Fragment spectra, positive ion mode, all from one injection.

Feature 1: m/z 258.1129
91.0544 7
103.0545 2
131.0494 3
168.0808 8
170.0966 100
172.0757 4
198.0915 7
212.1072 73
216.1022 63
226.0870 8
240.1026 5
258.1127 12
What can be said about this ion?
C15H16NO3+; most likely C15H15NO3 as [M+H]+. No structure assigned. Elutes at 565 s.
Annotated peaks: 91.0544 C7H7+ | 168.0808 C12H10N+ | 170.0966 C12H12N+ | 172.0757 C11H10NO+ | 198.0915 C13H12NO+ | 212.1072 C14H14NO+ | 216.1022 C13H14NO2+ | 226.0870 C14H12NO2+ | 240.1026 C15H14NO2+ | 258.1127 precursor
Possible structures for C15H15NO3 [M+H]+ (probability): 0.21 CC(=O)c1cccn1C(Cc1ccccc1)C(=O)O (in silico) | 0.03 2-(1-benzylpyrrol-3-yl)-3-oxobutanoic acid, CC(=O)C(C(=O)O)c1ccn(Cc2ccccc2)c1 | 0.76 something else

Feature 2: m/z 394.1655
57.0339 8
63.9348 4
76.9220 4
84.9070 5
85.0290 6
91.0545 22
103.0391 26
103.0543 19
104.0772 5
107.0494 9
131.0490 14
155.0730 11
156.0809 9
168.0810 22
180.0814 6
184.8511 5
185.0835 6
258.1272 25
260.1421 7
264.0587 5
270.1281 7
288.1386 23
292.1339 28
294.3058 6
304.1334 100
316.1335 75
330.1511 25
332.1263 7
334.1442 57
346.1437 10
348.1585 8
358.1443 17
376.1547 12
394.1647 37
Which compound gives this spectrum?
C23H24NO5+; most likely C23H23NO5 as [M+H]+. No structure assigned. Elutes at 569 s.
Annotated peaks: 57.0339 C3H5O+ | 85.0290 C4H5O2+ | 91.0545 C7H7+ | 103.0391 C4H7O3+ | 103.0543 C8H7+ | 107.0494 C7H7O+ | 131.0490 C9H7O+ | 155.0730 C11H9N+• | 156.0809 C11H10N+ | 168.0810 C12H10N+ | 180.0814 C13H10N+ | 258.1272 C19H16N+ | 270.1281 C20H16N+ | 288.1386 C20H18NO+ | 292.1339 C19H18NO2+ | 304.1334 C20H18NO2+ | 316.1335 C21H18NO2+ | 334.1442 C21H20NO3+ | 346.1437 C22H20NO3+ | 348.1585 C22H22NO3+ | 358.1443 C23H20NO3+ | 376.1547 C23H22NO4+ | 394.1647 precursor

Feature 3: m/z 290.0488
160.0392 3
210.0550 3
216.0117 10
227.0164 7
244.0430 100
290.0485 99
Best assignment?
C14H12NO4S+; most likely C14H11NO4S as [M+H]+. No structure assigned. Elutes at 572 s.
Annotated peaks: 216.0117 C11H6NO2S+ | 227.0164 C13H7O2S+ | 244.0430 C13H10NO2S+ | 290.0485 precursor

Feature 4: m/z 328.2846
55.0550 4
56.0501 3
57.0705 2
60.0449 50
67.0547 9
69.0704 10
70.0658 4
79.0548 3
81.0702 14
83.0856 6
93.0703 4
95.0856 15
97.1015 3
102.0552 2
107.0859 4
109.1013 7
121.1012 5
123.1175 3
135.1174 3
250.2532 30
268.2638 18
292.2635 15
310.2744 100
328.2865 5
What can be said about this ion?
Ion formula C19H38NO3+; adduct and structure open. Elutes at 574 s.
Annotated peaks: 60.0449 C2H6NO+ | 67.0547 C5H7+ | 69.0704 C5H9+ | 70.0658 C4H8N+ | 81.0702 C6H9+ | 83.0856 C6H11+ | 95.0856 C7H11+ | 107.0859 C8H11+ | 109.1013 C8H13+ | 121.1012 C9H13+ | 250.2532 C17H32N+ | 268.2638 C17H34NO+ | 292.2635 C19H34NO+ | 310.2744 C19H36NO2+ | 328.2865 precursor

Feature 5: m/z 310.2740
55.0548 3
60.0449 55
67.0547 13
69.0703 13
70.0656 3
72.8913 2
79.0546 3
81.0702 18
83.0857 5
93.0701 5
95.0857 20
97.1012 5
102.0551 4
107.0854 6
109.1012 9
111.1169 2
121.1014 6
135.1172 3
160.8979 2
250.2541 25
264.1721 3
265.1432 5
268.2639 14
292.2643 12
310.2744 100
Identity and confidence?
Ion formula C19H36NO2+; adduct and structure open. Elutes at 575 s.
Annotated peaks: 55.0548 C4H7+ | 60.0449 C2H6NO+ | 67.0547 C5H7+ | 69.0703 C5H9+ | 70.0656 C4H8N+ | 79.0546 C6H7+ | 81.0702 C6H9+ | 83.0857 C6H11+ | 93.0701 C7H9+ | 95.0857 C7H11+ | 97.1012 C7H13+ | 102.0551 C4H8NO2+ | 107.0854 C8H11+ | 109.1012 C8H13+ | 111.1169 C8H15+ | 121.1014 C9H13+ | 135.1172 C10H15+ | 250.2541 C17H32N+ | 268.2639 C17H34NO+ | 292.2643 C19H34NO+ | 310.2744 precursor

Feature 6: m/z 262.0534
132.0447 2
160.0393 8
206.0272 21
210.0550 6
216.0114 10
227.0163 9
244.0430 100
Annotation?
C13H12NO3S+; most likely C13H11NO3S as [M+H]+. No structure assigned. Class: Naphthalenes. Elutes at 576 s.
Annotated peaks: 160.0393 C9H6NO2+ | 206.0272 C10H8NO2S+ | 210.0550 C13H8NO2+ | 216.0114 C11H6NO2S+ | 227.0163 C13H7O2S+ | 244.0430 C13H10NO2S+
Possible structures for C13H11NO3S [M+H]+ (probability): 0.11 O=C1C2=C(SCCC(O)N2)C(=O)c2ccccc21 (in silico) | 0.89 something else

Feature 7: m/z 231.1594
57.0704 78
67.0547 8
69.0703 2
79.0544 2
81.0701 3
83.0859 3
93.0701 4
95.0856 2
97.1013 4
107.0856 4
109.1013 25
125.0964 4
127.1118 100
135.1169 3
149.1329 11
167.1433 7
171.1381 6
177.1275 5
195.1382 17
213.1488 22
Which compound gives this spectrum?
C12H23O4+; most likely C12H22O4 as [M+H]+. No structure assigned. Elutes at 577 s.
Annotated peaks: 57.0704 C4H9+ | 67.0547 C5H7+ | 93.0701 C7H9+ | 107.0856 C8H11+ | 109.1013 C8H13+ | 125.0964 C8H13O+ | 127.1118 C8H15O+ | 149.1329 C11H17+ | 167.1433 C11H19O+ | 171.1381 C10H19O2+ | 177.1275 C12H17O+ | 195.1382 C12H19O2+ | 213.1488 C12H21O3+
Possible structures for C12H22O4 [M+H]+ (probability): 0.19 CCCCCCCC(=O)CC(O)CC(=O)O (in silico) | 0.81 something else

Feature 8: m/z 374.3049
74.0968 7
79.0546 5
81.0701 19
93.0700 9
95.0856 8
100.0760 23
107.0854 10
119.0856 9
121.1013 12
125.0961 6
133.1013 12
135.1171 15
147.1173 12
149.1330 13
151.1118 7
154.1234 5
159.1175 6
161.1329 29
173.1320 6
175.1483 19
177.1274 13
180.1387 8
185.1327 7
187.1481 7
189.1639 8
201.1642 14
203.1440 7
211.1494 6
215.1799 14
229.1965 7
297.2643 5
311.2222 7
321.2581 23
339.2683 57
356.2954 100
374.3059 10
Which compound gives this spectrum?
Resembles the [M+H-H2O]+ spectrum of Hyodeoxycholic acid (CC(CCC(=O)O)C1CCC2C3CC(O)C4CC(O)CCC4(C)C3CCC12C, m/z 375.2894); the precursor differs by +HN -O. That gives C24H40NO2+. Treat the relationship as a lead only. Elutes at 577 s.
Annotated peaks: 81.0701 C6H9+ | 93.0700 C7H9+ | 95.0856 C7H11+ | 107.0854 C8H11+ | 119.0856 C9H11+ | 121.1013 C9H13+ | 133.1013 C10H13+ | 135.1171 C10H15+ | 147.1173 C11H15+ | 149.1330 C11H17+ | 159.1175 C12H15+ | 161.1329 C12H17+ | 175.1483 C13H19+ | 177.1274 C12H17O+ | 180.1387 C11H18NO+ | 187.1481 C14H19+ | 189.1639 C14H21+ | 201.1642 C15H21+ | 203.1440 C14H19O+ | 215.1799 C16H23+ | 321.2581 C24H33+ | 339.2683 C24H35O+ | 356.2954 C24H38NO+ | 374.3059 precursor

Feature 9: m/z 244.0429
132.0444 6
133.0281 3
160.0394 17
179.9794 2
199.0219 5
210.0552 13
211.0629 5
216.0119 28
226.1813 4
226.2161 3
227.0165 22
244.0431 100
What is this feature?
Ion formula C13H10NO2S+; adduct and structure open. Elutes at 580 s.
Annotated peaks: 132.0444 C8H6NO+ | 133.0281 C8H5O2+ | 160.0394 C9H6NO2+ | 199.0219 C12H7OS+ | 210.0552 C13H8NO2+ | 211.0629 C13H9NO2+• | 216.0119 C11H6NO2S+ | 227.0165 C13H7O2S+ | 244.0431 precursor

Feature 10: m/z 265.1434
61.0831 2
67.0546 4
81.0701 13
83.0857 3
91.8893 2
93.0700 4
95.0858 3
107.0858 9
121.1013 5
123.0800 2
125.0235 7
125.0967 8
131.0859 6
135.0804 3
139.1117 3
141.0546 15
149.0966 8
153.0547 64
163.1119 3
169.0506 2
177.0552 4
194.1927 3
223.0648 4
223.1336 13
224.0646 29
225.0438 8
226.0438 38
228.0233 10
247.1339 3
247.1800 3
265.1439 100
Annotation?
Ion formula C15H21O4+; adduct and structure open. Elutes at 587 s.
Annotated peaks: 67.0546 C5H7+ | 81.0701 C6H9+ | 83.0857 C6H11+ | 93.0700 C7H9+ | 95.0858 C7H11+ | 107.0858 C8H11+ | 121.1013 C9H13+ | 125.0235 C6H5O3+ | 125.0967 C8H13O+ | 131.0859 C10H11+ | 135.0804 C9H11O+ | 139.1117 C9H15O+ | 141.0546 C7H9O3+ | 149.0966 C10H13O+ | 153.0547 C8H9O3+ | 163.1119 C11H15O+ | 177.0552 C10H9O3+ | 223.1336 C13H19O3+ | 247.1339 C15H19O3+ | 265.1439 precursor
Possible structures for C15H20O4 [M+H]+ (probability): 0.13 COc1cc(C=CCCCCCC(C)=O)oc(=O)c1 (in silico) | 0.03 4-methoxy-6-[(E)-2-(4-methoxycyclohexyl)ethenyl]pyran-2-one, COc1cc(C=CC2CCC(OC)CC2)oc(=O)c1 | 0.84 something else

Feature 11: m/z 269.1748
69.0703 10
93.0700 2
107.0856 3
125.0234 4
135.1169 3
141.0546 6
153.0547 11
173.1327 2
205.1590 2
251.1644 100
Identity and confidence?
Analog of FA 18:3;O2; mass difference -42.0470, -C3H6. So [M+H]+ of C15H24O4. Treat the relationship as a lead only. Elutes at 597 s.
Annotated peaks: 93.0700 C7H9+ | 107.0856 C8H11+ | 135.1169 C10H15+ | 205.1590 C14H21O+ | 251.1644 C15H23O3+

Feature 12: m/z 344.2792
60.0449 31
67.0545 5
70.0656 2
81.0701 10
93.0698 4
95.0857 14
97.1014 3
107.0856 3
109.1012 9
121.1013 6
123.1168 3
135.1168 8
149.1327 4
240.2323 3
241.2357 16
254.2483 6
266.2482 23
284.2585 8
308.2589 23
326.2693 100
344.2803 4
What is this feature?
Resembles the [M+H]+ spectrum of Cer 20:1;O2 (m/z 342.3003); the precursor differs by +O -CH2. So [M+H]+ of C19H37NO4. The scaffold is a hypothesis. Elutes at 599 s.
Annotated peaks: 60.0449 C2H6NO+ | 67.0545 C5H7+ | 81.0701 C6H9+ | 93.0698 C7H9+ | 95.0857 C7H11+ | 97.1014 C7H13+ | 107.0856 C8H11+ | 109.1012 C8H13+ | 121.1013 C9H13+ | 123.1168 C9H15+ | 135.1168 C10H15+ | 149.1327 C11H17+ | 254.2483 C16H32NO+ | 266.2482 C17H32NO+ | 284.2585 C17H34NO2+ | 308.2589 C19H34NO2+ | 326.2693 C19H36NO3+ | 344.2803 precursor

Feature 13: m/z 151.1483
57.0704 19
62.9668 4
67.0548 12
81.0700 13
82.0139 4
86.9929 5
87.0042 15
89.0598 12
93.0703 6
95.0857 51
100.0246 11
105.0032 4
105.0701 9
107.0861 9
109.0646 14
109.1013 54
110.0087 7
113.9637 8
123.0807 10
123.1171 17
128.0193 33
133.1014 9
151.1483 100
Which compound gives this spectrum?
Ion formula C11H19+; adduct and structure open. Elutes at 604 s.
Annotated peaks: 57.0704 C4H9+ | 67.0548 C5H7+ | 81.0700 C6H9+ | 93.0703 C7H9+ | 95.0857 C7H11+ | 107.0861 C8H11+ | 109.1013 C8H13+ | 123.1171 C9H15+ | 151.1483 precursor

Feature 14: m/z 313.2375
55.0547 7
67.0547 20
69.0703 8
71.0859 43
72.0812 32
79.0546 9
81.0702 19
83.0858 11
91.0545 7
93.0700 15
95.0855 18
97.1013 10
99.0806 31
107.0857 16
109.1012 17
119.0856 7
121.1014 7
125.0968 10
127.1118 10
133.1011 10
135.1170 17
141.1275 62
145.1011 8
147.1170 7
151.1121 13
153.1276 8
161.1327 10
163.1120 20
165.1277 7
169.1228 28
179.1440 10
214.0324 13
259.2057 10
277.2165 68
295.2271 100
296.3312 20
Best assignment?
Ion formula C18H33O4+; adduct and structure open. Elutes at 605 s.
Annotated peaks: 55.0547 C4H7+ | 67.0547 C5H7+ | 69.0703 C5H9+ | 71.0859 C5H11+ | 79.0546 C6H7+ | 81.0702 C6H9+ | 83.0858 C6H11+ | 91.0545 C7H7+ | 93.0700 C7H9+ | 95.0855 C7H11+ | 97.1013 C7H13+ | 99.0806 C6H11O+ | 107.0857 C8H11+ | 109.1012 C8H13+ | 119.0856 C9H11+ | 121.1014 C9H13+ | 125.0968 C8H13O+ | 127.1118 C8H15O+ | 133.1011 C10H13+ | 135.1170 C10H15+ | 141.1275 C9H17O+ | 145.1011 C11H13+ | 147.1170 C11H15+ | 151.1121 C10H15O+ | 153.1276 C10H17O+ | 161.1327 C12H17+ | 163.1120 C11H15O+ | 165.1277 C11H17O+ | 169.1228 C10H17O2+ | 179.1440 C12H19O+ | 259.2057 C18H27O+ | 277.2165 C18H29O2+ | 295.2271 C18H31O3+

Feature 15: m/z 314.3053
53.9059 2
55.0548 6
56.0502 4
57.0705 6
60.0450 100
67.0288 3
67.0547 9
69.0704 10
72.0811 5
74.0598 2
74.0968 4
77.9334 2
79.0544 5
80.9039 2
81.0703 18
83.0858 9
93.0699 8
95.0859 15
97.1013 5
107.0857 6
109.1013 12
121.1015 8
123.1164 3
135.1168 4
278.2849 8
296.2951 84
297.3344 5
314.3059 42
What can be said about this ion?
C19H40NO2+; most likely C19H39NO2 as [M+H]+. No structure assigned. Class: Organooxygen compounds. Elutes at 614 s.
Annotated peaks: 55.0548 C4H7+ | 56.0502 C3H6N+ | 57.0705 C4H9+ | 60.0450 C2H6NO+ | 67.0547 C5H7+ | 69.0704 C5H9+ | 72.0811 C4H10N+ | 79.0544 C6H7+ | 81.0703 C6H9+ | 83.0858 C6H11+ | 93.0699 C7H9+ | 95.0859 C7H11+ | 97.1013 C7H13+ | 107.0857 C8H11+ | 109.1013 C8H13+ | 121.1015 C9H13+ | 135.1168 C10H15+ | 278.2849 C19H36N+ | 296.2951 C19H38NO+ | 314.3059 precursor

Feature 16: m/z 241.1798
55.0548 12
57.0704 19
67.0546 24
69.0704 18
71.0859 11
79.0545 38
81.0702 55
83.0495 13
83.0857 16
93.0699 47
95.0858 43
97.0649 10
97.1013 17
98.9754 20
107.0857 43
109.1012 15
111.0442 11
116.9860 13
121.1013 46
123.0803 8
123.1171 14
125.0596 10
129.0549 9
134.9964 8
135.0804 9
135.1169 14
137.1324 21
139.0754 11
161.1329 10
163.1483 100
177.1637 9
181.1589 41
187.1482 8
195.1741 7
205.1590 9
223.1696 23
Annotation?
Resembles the [M+H-H2O]+ spectrum of 12-Hydroxy lauric acid (O=C(O)CCCCCCCCCCCO, m/z 199.1693); the precursor differs by +C2H2O. Ion formula C14H25O3+. The scaffold is a hypothesis. Elutes at 619 s.
Annotated peaks: 55.0548 C4H7+ | 57.0704 C4H9+ | 67.0546 C5H7+ | 69.0704 C5H9+ | 71.0859 C5H11+ | 79.0545 C6H7+ | 81.0702 C6H9+ | 83.0495 C5H7O+ | 83.0857 C6H11+ | 93.0699 C7H9+ | 95.0858 C7H11+ | 97.0649 C6H9O+ | 97.1013 C7H13+ | 107.0857 C8H11+ | 109.1012 C8H13+ | 121.1013 C9H13+ | 123.0803 C8H11O+ | 123.1171 C9H15+ | 125.0596 C7H9O2+ | 135.1169 C10H15+ | 137.1324 C10H17+ | 139.0754 C8H11O2+ | 163.1483 C12H19+ | 181.1589 C12H21O+ | 205.1590 C14H21O+ | 223.1696 C14H23O2+

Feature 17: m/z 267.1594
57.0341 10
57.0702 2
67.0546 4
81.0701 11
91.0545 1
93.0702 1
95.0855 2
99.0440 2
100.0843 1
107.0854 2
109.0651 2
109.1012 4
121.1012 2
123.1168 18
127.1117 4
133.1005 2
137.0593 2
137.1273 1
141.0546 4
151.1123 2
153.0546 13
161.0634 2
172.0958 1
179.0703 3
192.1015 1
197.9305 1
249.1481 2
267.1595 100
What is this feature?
Ion formula C15H23O4+; adduct and structure open. Elutes at 621 s.
Annotated peaks: 57.0341 C3H5O+ | 57.0702 C4H9+ | 67.0546 C5H7+ | 81.0701 C6H9+ | 91.0545 C7H7+ | 93.0702 C7H9+ | 95.0855 C7H11+ | 99.0440 C5H7O2+ | 107.0854 C8H11+ | 109.0651 C7H9O+ | 109.1012 C8H13+ | 121.1012 C9H13+ | 123.1168 C9H15+ | 127.1117 C8H15O+ | 133.1005 C10H13+ | 137.0593 C8H9O2+ | 141.0546 C7H9O3+ | 151.1123 C10H15O+ | 153.0546 C8H9O3+ | 179.0703 C10H11O3+ | 249.1481 C15H21O3+ | 267.1595 precursor

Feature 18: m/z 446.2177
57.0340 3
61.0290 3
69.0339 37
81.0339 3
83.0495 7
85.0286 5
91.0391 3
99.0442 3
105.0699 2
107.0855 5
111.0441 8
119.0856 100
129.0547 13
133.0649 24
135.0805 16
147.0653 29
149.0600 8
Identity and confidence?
Ion formula C24H32NO7+; adduct and structure open. Another ion of the same compound would help confirm this. Elutes at 629 s.
Annotated peaks: 69.0339 C4H5O+ | 83.0495 C5H7O+ | 85.0286 C4H5O2+ | 107.0855 C8H11+ | 111.0441 C6H7O2+ | 119.0856 C9H11+ | 129.0547 C6H9O3+ | 133.0649 C9H9O+ | 135.0805 C9H11O+ | 147.0653 C6H11O4+ | 149.0600 C9H9O2+

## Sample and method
Source given for the study: 818|Bacteroides thetaiotaomicron
Acquired on: Q Exactive
Study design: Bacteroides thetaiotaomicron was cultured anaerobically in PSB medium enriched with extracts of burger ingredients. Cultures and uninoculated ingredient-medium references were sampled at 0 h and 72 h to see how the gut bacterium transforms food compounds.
This injection: time: 72 h; medium: PSB; method: C18 reverse phase, positive mode, Q Exactive; treatment: Fries extract; extract: C18 SPE, methanol-water (1:1)
Dataset: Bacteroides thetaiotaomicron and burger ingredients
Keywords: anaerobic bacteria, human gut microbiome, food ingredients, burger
